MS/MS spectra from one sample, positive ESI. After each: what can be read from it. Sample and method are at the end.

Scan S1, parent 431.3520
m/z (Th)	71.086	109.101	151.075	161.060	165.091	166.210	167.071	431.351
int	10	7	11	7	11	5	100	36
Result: Composition C28H47O3+; not identified further. (p = 0.97). RT 893 s.
Peaks: 71.086 C5H11+; 109.101 C8H13+; 151.075 C9H11O2+; 161.060 C10H9O2+; 165.091 C10H13O2+; 167.071 C9H11O3+; 431.351 precursor

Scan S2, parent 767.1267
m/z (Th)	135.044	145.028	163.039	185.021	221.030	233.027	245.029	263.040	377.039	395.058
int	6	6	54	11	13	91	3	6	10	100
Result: Composition C30H32NaO22+; not identified further. Likely class: Organooxygen compounds. (p = 0.97). RT 934 s.
Peaks: 135.044 C8H7O2+; 145.028 C9H5O2+; 163.039 C9H7O3+; 185.021 C9H6NaO3+; 221.030 C7H9O8+; 233.027 C6H10NaO8+; 263.040 C9H11O9+; 395.058 C15H16NaO11+

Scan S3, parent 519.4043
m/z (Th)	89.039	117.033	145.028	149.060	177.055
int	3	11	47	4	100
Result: Composition C32H55O5+; not identified further. Likely class: Cinnamic acids and derivatives. (p = 1.00). RT 861 s.
Peaks: 117.033 C8H5O+; 145.028 C9H5O2+; 149.060 C9H9O2+; 177.055 C10H9O3+

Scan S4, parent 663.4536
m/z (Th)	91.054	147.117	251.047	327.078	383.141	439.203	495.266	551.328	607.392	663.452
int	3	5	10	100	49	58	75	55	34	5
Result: Unknown. RT 874 s.

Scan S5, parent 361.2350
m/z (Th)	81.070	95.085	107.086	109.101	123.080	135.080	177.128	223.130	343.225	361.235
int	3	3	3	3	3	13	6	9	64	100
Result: Ion C20H34NaO4+, likely [M+Na]+ of C20H34O4; structure open. (p = 0.95). RT 810 s.
Peaks: 95.085 C7H11+; 107.086 C8H11+; 109.101 C8H13+; 135.080 C9H11O+; 177.128 C12H17O+; 223.130 C11H20NaO3+; 343.225 C20H32NaO3+ (H2O lost); 361.235 precursor

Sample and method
Source: Solanum lycopersicum
Mass spectrometer: Q Exactive
Material: Stem
Extract: methanol-water (1:1)
Method: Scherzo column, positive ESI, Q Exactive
Dataset: Tomato Endophyte Positive Mode
Repository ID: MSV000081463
